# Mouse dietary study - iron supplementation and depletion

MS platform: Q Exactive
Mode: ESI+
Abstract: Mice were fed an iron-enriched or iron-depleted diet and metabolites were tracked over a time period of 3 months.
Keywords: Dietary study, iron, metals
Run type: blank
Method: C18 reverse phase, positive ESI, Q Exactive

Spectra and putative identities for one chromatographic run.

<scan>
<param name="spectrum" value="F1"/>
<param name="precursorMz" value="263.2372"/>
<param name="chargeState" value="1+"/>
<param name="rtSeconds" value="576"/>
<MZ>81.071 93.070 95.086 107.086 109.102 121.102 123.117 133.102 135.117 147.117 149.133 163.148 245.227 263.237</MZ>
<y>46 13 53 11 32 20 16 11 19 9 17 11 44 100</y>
<annotation>"C6H9+" "C7H9+" "C7H11+" "C8H11+" "C8H13+" "C9H13+" "C9H15+" "C10H13+" "C10H15+" "C11H15+" "C11H17+" "C12H19+" "C18H29+ (loss of H2O)" "precursor"</annotation>
</scan>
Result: Composition C18H31O+; not identified further. Class: Fatty Acyls.

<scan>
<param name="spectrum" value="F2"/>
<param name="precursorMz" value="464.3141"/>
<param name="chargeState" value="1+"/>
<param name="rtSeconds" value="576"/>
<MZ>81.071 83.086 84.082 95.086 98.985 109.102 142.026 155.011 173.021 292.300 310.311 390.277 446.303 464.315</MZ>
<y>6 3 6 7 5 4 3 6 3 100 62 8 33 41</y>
<annotation>"C6H9+" "" "C5H10N+" "C7H11+" "H4O4P+" "" "" "C3H8O5P+" "" "C20H38N+" "C20H40NO+" "C20H41NO4P+ (loss of C3H6O2)" "C23H45NO5P+ (loss of H2O)" "precursor"</annotation>
</scan>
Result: Likely formula C23H46NO6P ([M+H]+, ion C23H47NO6P+). Class: Glycerophospholipids.
Structure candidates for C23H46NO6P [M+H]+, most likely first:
- CCCCCC=CCC=CCCCCCCCCNCCOP(=O)(O)OCC(O)CO (in silico) 0.13
- something else 0.87

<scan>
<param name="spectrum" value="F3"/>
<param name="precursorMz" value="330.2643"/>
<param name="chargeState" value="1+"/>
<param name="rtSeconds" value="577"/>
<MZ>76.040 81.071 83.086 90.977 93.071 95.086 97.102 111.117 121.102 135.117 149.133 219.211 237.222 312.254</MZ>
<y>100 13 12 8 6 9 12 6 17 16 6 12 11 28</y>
<annotation>"C2H6NO2+" "C6H9+" "C6H11+" "" "C7H9+" "C7H11+" "C7H13+" "C8H15+" "C9H13+" "C10H15+" "C11H17+" "C16H27+" "C16H29O+ (loss of C2H7NO3)" "C18H34NO3+ (loss of H2O)"</annotation>
</scan>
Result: [M+H]+, C18H35NO4, CCCCCCCCCCCCCC(O)CC(=O)NCC(=O)O, 3-hydroxyhexadecanoyl glycine [level 2] Chain isomers are possible. Belongs to Carboxylic acids and derivatives.

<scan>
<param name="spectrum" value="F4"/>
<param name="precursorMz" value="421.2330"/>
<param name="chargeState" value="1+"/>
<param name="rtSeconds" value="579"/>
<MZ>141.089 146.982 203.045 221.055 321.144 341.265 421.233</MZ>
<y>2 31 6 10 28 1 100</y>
<annotation>"C6H14NaO2+" "C2H5NaO4P+" "C6H13NaO4P+" "C6H15NaO5P+" "C12H27NaO6P+" "" "precursor"</annotation>
</scan>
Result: Likely formula C18H39O7P ([M+Na]+, ion C18H39NaO7P+). Class: Organic phosphoric acids and derivatives.
Structure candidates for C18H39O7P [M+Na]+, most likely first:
- Tri(butoxyethyl)phosphate, CCCCOCCOP(=O)(OCCOCCCC)OCCOCCCC 0.17
- something else 0.83

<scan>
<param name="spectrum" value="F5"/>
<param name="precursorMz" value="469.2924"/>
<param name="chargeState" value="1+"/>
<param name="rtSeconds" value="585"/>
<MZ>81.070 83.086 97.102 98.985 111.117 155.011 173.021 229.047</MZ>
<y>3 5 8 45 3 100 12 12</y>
<annotation>"" "C6H11+" "C7H13+" "H4O4P+" "" "C3H8O5P+" "C3H10O6P+" "C6H14O7P+"</annotation>
</scan>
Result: [M+H]+ of LPG O-16:1, C22H45O8P.

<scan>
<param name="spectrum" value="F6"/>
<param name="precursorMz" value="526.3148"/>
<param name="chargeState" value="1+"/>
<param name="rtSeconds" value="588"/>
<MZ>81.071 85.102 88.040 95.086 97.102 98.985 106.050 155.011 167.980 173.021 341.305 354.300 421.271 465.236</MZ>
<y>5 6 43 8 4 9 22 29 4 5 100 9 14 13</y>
<annotation>"" "" "" "C7H11+" "C7H13+" "H4O4P+" "C3H8NO3+" "C3H8O5P+" "" "C3H10O6P+" "C21H41O3+" "C21H40NO3+" "C21H42O6P+" ""</annotation>
</scan>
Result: Level 3: C24H48NO9P | [M+H]+ | LPS 18:0 or isomer. Compound class: lysophosphatidylserine.

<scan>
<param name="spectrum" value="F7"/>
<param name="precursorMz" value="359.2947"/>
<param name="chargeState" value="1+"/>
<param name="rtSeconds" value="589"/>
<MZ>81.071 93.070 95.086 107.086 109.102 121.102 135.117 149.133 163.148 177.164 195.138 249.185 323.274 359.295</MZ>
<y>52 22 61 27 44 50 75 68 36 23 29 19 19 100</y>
<annotation>"C6H9+" "C7H9+" "C7H11+" "C8H11+" "C8H13+" "C9H13+" "C10H15+" "C11H17+" "C12H19+" "C13H21+" "C12H19O2+" "C16H25O2+" "C24H35+ (loss of 2 H2O)" "precursor"</annotation>
</scan>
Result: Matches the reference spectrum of Lithocholic acid. Formula C24H40O3, ion [M+H-H2O]+, structure CC(CCC(=O)O)C1CCC2C3CCC4CC(O)CCC4(C)C3CCC12C.

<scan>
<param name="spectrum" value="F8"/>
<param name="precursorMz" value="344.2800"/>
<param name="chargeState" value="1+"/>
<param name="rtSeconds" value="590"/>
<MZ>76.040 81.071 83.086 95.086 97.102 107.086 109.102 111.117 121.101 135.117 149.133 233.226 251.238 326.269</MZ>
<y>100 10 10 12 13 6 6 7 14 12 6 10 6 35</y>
<annotation>"C2H6NO2+" "C6H9+" "C6H11+" "C7H11+" "C7H13+" "C8H11+" "C8H13+" "C8H15+" "C9H13+" "C10H15+" "C11H17+" "C17H29+" "C17H31O+ (loss of C2H7NO3)" "C19H36NO3+ (loss of H2O)"</annotation>
</scan>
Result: Composition C19H38NO4+; not identified further. Class: Carboxylic acids and derivatives.

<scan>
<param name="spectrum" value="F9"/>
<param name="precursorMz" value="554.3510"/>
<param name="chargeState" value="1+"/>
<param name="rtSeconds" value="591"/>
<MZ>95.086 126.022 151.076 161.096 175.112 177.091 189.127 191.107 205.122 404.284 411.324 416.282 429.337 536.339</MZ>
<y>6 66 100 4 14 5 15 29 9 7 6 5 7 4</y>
<annotation>"C7H11+" "C2H8NO3S+" "C9H11O2+" "C11H13O+" "C12H15O+" "C11H13O2+" "C13H17O+" "C12H15O2+" "" "C21H42NO4S+" "" "C25H38NO4+" "C28H45O3+" ""</annotation>
</scan>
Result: Likely formula C30H51NO6S ([M+H]+, ion C30H52NO6S+). Class: Prenol lipids.
Structure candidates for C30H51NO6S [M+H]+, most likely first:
- Cc1c(O)cc2c(c1C)OC(C)(CCCC(C)CCCC(C)CCCC(C)C(=O)NCCS(=O)(=O)O)CC2 (in silico) 0.20
- something else 0.80

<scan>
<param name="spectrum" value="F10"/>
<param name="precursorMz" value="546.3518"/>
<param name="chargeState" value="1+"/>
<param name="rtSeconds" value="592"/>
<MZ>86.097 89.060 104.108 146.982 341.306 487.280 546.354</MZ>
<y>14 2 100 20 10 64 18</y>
<annotation>"C5H12N+" "" "C5H14NO+" "C2H5NaO4P+" "C21H41O3+" "C23H45NaO7P+ (loss of C3H9N)" "precursor"</annotation>
</scan>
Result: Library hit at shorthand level: LPC 18:0 | C26H54NO7P | [M+Na]+. Class: lysophosphatidylcholine.

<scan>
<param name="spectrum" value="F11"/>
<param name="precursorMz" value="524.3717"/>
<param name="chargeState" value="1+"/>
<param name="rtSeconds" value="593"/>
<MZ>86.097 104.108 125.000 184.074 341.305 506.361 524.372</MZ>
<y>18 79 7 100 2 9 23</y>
<annotation>"C5H12N+" "C5H14NO+" "C2H6O4P+" "C5H15NO4P+" "" "C26H53NO6P+ (loss of H2O)" "precursor"</annotation>
</scan>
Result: LPC 18:0, C26H54NO7P, [M+H]+; lysophosphatidylcholine by its class-specific fragments.

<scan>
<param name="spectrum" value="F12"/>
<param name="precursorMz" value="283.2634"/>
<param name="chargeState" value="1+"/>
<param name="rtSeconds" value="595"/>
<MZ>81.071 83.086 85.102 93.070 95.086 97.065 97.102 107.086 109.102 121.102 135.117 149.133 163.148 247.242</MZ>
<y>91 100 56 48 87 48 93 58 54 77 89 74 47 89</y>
<annotation>"C6H9+" "C6H11+" "C6H13+" "C7H9+" "C7H11+" "C6H9O+" "C7H13+" "C8H11+" "C8H13+" "C9H13+" "C10H15+" "C11H17+" "" "C18H31+ (loss of 2 H2O)"</annotation>
</scan>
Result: Composition C18H35O2+; not identified further.

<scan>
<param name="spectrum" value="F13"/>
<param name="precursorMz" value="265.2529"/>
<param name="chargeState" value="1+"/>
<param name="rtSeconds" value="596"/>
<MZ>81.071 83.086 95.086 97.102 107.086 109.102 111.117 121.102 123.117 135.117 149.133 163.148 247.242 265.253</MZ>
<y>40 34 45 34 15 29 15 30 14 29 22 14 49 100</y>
<annotation>"C6H9+" "C6H11+" "C7H11+" "C7H13+" "C8H11+" "C8H13+" "C8H15+" "C9H13+" "C9H15+" "C10H15+" "C11H17+" "C12H19+" "C18H31+ (loss of H2O)" "precursor"</annotation>
</scan>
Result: Composition C18H33O+; not identified further. Class: Fatty Acyls.

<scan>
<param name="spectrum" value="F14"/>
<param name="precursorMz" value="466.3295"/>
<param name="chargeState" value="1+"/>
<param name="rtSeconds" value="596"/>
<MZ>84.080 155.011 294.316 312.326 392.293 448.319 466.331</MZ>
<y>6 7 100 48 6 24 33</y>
<annotation>"C5H10N+" "C3H8O5P+" "C20H40N+" "C20H42NO+" "C20H43NO4P+ (loss of C3H6O2)" "C23H47NO5P+ (loss of H2O)" "precursor"</annotation>
</scan>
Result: Likely formula C23H48NO6P ([M+H]+, ion C23H49NO6P+). Class: Glycerophospholipids.

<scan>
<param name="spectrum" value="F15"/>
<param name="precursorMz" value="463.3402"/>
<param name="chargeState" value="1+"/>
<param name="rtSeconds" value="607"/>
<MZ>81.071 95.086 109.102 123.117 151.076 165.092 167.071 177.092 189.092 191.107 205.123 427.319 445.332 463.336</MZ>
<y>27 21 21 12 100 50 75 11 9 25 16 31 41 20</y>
<annotation>"C6H9+" "C7H11+" "C8H13+" "C9H15+" "C9H11O2+" "C10H13O2+" "C9H11O3+" "C11H13O2+" "C12H13O2+" "C12H15O2+" "C13H17O2+" "" "C28H45O4+ (loss of H2O)" ""</annotation>
</scan>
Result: Composition C28H47O5+; not identified further.

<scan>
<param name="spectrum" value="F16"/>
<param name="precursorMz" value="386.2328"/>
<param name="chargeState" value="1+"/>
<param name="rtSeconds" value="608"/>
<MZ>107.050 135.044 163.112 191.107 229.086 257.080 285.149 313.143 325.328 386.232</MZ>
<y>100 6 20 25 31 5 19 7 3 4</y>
<annotation>"C7H7O+" "C8H7O2+" "C11H15O+" "C12H15O2+" "C14H13O3+" "" "C18H21O3+" "" "" "precursor"</annotation>
</scan>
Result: Composition C23H32NO4+; not identified further. Class: Benzene and substituted derivatives.

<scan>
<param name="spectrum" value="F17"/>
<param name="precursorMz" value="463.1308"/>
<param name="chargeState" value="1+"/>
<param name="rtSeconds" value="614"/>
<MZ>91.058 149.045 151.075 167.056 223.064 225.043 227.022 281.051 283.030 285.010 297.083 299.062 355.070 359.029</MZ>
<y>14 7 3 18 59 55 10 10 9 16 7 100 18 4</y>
<annotation>"C4H11S+" "" "" "" "" "" "" "" "" "" "C20H10FN2+" "C16H13NO3S+•" "C19H10F3N2O2+" ""</annotation>
</scan>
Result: Composition C23H22F3N2O3S+; not identified further.

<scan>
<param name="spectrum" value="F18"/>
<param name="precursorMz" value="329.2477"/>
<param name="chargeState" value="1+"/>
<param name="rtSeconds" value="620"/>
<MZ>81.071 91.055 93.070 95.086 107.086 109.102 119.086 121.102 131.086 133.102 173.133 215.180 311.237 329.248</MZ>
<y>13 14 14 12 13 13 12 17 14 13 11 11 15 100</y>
<annotation>"C6H9+" "C7H7+" "C7H9+" "C7H11+" "C8H11+" "C8H13+" "C9H11+" "C9H13+" "C10H11+" "C10H13+" "C13H17+" "C16H23+" "C22H31O+ (loss of H2O)" "precursor"</annotation>
</scan>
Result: Composition C22H33O2+; not identified further.

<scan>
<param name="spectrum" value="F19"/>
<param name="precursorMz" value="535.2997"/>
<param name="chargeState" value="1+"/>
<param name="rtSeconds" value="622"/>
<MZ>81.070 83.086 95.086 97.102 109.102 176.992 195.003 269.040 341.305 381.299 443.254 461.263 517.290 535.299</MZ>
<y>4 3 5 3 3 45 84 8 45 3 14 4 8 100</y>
<annotation>"C6H9+" "" "C7H11+" "" "" "C3H7NaO5P+" "C3H9NaO6P+" "" "C21H41O3+" "" "C21H41NaO6P+ (loss of C3H8O3)" "" "C24H47NaO8P+ (loss of H2O)" "precursor"</annotation>
</scan>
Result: [M+Na]+ of LPG 18:0, C24H49O9P.

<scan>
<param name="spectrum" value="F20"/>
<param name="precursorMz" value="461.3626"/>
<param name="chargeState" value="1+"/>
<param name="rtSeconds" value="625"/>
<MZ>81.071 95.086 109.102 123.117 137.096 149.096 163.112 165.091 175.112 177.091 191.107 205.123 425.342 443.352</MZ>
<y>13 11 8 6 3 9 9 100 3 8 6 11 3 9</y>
<annotation>"C6H9+" "C7H11+" "C8H13+" "C9H15+" "" "C10H13O+" "C11H15O+" "C10H13O2+" "" "C11H13O2+" "C12H15O2+" "C13H17O2+" "" "C29H47O3+ (loss of H2O)"</annotation>
</scan>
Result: Composition C29H49O4+; not identified further. Class: Prenol lipids.

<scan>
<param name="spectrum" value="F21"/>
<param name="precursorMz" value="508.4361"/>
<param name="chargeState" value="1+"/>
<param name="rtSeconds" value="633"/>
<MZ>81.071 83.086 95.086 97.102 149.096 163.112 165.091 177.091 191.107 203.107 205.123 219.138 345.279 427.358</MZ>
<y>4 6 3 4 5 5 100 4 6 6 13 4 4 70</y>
<annotation>"C6H9+" "C6H11+" "" "C7H13+" "C10H13O+" "C11H15O+" "C10H13O2+" "C11H13O2+" "C12H15O2+" "C13H15O2+" "C13H17O2+" "" "" "C29H47O2+ (loss of C2H11NO2)"</annotation>
</scan>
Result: Composition C31H58NO4+; not identified further. Class: Prenol lipids.

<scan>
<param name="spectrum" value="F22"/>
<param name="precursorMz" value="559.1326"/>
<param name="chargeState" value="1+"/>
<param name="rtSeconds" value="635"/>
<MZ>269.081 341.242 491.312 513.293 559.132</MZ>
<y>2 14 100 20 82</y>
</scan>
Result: Not annotated.

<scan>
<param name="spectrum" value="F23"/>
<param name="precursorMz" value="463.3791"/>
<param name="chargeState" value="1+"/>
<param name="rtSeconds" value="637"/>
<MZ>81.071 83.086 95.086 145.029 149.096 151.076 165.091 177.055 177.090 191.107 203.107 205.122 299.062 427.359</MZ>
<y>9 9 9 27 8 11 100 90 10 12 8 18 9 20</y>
<annotation>"C6H9+" "C6H11+" "C7H11+" "C9H5O2+" "C10H13O+" "C9H11O2+" "C10H13O2+" "C10H9O3+" "" "C12H15O2+" "C13H15O2+" "C13H17O2+" "" "C29H47O2+ (loss of 2 H2O)"</annotation>
</scan>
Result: Likely formula C29H50O4 ([M+H]+, ion C29H51O4+).
Structure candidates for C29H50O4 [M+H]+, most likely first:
- Cc1c(C)c2c(c(C)c1O)CCC(C)(CCCC(C)CCCC(C)(O)CCCC(C)(C)O)O2 0.24
- Cc1c(C)c2c(c(C)c1O)CCC(C)(CCCC(C)CC(O)CC(C)CCCC(C)(C)O)O2 0.09
- something else 0.67

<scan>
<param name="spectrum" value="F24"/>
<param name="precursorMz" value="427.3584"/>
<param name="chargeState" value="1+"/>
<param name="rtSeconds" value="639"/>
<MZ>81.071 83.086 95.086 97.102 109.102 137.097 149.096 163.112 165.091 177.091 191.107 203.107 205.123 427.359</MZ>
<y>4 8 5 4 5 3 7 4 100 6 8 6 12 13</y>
<annotation>"C6H9+" "C6H11+" "C7H11+" "C7H13+" "C8H13+" "" "C10H13O+" "C11H15O+" "C10H13O2+" "C11H13O2+" "C12H15O2+" "C13H15O2+" "C13H17O2+" "precursor"</annotation>
</scan>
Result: Composition C29H47O2+; not identified further.
Structure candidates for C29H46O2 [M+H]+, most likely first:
- CC(C)=CCCC(C)=CCCC(C)CCCC1(C)CCc2c(C)c(O)c(C)c(C)c2O1 0.46
- CC(C)=CCCC(C)=CCCC(C)=CCCC(C)CCc1c(C)c(O)c(C)c(C)c1O 0.06
- something else 0.48

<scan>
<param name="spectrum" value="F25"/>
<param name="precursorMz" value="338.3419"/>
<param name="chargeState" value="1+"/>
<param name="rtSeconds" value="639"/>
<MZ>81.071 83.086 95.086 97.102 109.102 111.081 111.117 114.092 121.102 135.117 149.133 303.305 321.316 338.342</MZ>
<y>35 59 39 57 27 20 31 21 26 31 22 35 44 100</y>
<annotation>"C6H9+" "C6H11+" "C7H11+" "C7H13+" "C8H13+" "C7H11O+" "C8H15+" "C6H12NO+" "C9H13+" "C10H15+" "C11H17+" "C22H39+ (loss of H2O + NH3)" "C22H41O+ (loss of NH3)" "precursor"</annotation>
</scan>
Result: Composition C22H44NO+; not identified further. Class: Fatty Acyls.

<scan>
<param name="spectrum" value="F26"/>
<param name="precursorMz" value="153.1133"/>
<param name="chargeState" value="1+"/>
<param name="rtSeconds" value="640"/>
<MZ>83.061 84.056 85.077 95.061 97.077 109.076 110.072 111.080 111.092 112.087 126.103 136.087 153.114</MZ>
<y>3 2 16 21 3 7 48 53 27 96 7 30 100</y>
<annotation>"" "" "C4H9N2+ (loss of C3H4N2)" "C5H7N2+ (loss of C2H6N2)" "" "C6H9N2+ (loss of CH4N2)" "C5H8N3+ (loss of C2H5N)" "" "C6H11N2+ (loss of CH2N2)" "C5H10N3+ (loss of C2H3N)" "C6H12N3+ (loss of HCN)" "C7H10N3+ (loss of NH3)" "precursor"</annotation>
</scan>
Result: Composition C7H13N4+; not identified further.

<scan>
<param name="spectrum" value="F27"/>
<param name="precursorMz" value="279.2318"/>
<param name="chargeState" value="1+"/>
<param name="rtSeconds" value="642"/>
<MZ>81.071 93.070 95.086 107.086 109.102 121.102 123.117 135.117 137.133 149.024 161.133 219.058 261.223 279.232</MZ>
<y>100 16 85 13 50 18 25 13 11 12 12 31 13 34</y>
<annotation>"C6H9+" "C7H9+" "C7H11+" "C8H11+" "C8H13+" "C9H13+" "C9H15+" "C10H15+" "C10H17+" "" "C12H17+" "" "C18H29O+ (loss of H2O)" "precursor"</annotation>
</scan>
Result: Tentative: FA 18:3 (C18H30O2, [M+H]+). The chain is known only by its carbons and double bonds. (fatty acid)

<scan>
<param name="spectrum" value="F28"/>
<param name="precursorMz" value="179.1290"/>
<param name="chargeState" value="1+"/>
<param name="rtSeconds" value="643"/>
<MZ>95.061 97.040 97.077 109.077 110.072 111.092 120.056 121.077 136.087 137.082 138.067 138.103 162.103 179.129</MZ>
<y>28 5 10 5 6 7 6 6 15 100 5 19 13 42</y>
<annotation>"C5H7N2+ (loss of C4H8N2)" "" "C5H9N2+ (loss of C4H6N2)" "C6H9N2+ (loss of C3H6N2)" "C5H8N3+ (loss of C4H7N)" "C6H11N2+ (loss of C3H4N2)" "C6H6N3+ (loss of C3H9N)" "C7H9N2+ (loss of C2H6N2)" "C7H10N3+ (loss of C2H5N)" "C6H9N4+ (loss of C3H6)" "" "C7H12N3+ (loss of C2H3N)" "C9H12N3+ (loss of NH3)" "precursor"</annotation>
</scan>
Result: Composition C9H15N4+; not identified further.

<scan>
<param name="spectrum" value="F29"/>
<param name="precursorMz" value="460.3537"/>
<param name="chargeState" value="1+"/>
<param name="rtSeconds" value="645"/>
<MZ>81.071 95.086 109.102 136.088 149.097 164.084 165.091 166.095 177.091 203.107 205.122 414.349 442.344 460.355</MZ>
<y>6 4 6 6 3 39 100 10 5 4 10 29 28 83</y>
<annotation>"C6H9+" "C7H11+" "C8H13+" "" "" "C10H12O2+•" "C10H13O2+" "" "C11H13O2+" "C13H15O2+" "C13H17O2+" "C26H44N3O+ (loss of CH2O2)" "C27H44N3O2+ (loss of H2O)" "precursor"</annotation>
</scan>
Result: Ion C27H46N3O3+; neutral C27H45N3O3, RDBE 7; structure open.

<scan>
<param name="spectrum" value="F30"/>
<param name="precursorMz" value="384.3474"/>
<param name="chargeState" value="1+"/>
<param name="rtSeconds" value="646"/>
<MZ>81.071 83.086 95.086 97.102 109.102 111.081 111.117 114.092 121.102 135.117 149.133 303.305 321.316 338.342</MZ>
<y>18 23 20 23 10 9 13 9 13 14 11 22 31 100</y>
<annotation>"C6H9+" "C6H11+" "C7H11+" "C7H13+" "C8H13+" "C7H11O+" "C8H15+" "C6H12NO+" "C9H13+" "C10H15+" "C11H17+" "C22H39+ (loss of CH7NO3)" "C22H41O+ (loss of CH5NO2)" "C22H44NO+ (loss of CH2O2)"</annotation>
</scan>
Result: Likely formula C23H45NO3 ([M+H]+, ion C23H46NO3+).
Structure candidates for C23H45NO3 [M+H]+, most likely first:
- 23-amino-23-oxotricosanoic acid, NC(=O)CCCCCCCCCCCCCCCCCCCCCC(=O)O 0.14
- something else 0.86

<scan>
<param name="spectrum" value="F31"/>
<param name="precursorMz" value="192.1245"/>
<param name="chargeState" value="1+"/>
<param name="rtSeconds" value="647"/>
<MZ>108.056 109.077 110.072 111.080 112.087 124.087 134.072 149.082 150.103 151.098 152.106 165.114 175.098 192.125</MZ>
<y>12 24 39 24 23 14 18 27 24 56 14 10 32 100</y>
<annotation>"C5H6N3+ (loss of C4H8N2)" "C6H9N2+ (loss of C3H5N3)" "C5H8N3+ (loss of C4H6N2)" "" "C5H10N3+ (loss of C4H4N2)" "C6H10N3+ (loss of C3H4N2)" "C7H8N3+ (loss of C2H6N2)" "C7H9N4+ (loss of C2H5N)" "C8H12N3+ (loss of CH2N2)" "C7H11N4+ (loss of C2H3N)" "C7H12N4+•" "C8H13N4+ (loss of HCN)" "C9H11N4+ (loss of NH3)" "precursor"</annotation>
</scan>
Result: Ion formula probably C9H14N5+.

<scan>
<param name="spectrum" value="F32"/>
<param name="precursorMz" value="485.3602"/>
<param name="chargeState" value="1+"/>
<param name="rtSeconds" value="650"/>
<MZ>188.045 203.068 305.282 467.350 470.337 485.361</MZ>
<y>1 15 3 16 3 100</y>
<annotation>"" "C10H12NaO3+" "C19H38NaO+" "C29H48NaO3+ (loss of H2O)" "C28H47NaO4+•" "precursor"</annotation>
</scan>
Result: Likely formula C29H50O4 ([M+Na]+, ion C29H50NaO4+).
Structure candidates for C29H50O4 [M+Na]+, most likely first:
- CC1=C(CCC(C)(O)CCCC(C)CCCC(C)CCCC(C)C)C(=O)C2(C)OC2(C)C1=O 0.12
- CC1=C(C)C(=O)C2(CCC(C)(O)CCCC(C)CCCC(C)CCCC(C)C)OC2(C)C1=O 0.08
- CC1=C(C)C(=O)C(CCC(C)(O)CCCC(C)CCCC(C)CCCC(C)CO)=C(C)C1=O 0.07
- CC1=C(C)C2(O)OC(C)(CCCC(C)CCCC(C)CCCC(C)CO)CCC2=C(C)C1=O (in silico) 0.03
- something else 0.70

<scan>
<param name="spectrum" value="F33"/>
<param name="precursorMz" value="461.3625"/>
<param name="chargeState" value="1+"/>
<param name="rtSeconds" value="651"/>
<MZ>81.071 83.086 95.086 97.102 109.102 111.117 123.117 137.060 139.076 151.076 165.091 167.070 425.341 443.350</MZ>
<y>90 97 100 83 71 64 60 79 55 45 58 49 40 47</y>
<annotation>"C6H9+" "C6H11+" "C7H11+" "C7H13+" "C8H13+" "C8H15+" "C9H15+" "C8H9O2+" "C8H11O2+" "C9H11O2+" "C10H13O2+" "C9H11O3+" "C29H45O2+ (loss of 2 H2O)" ""</annotation>
</scan>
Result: Composition C29H49O4+; not identified further.
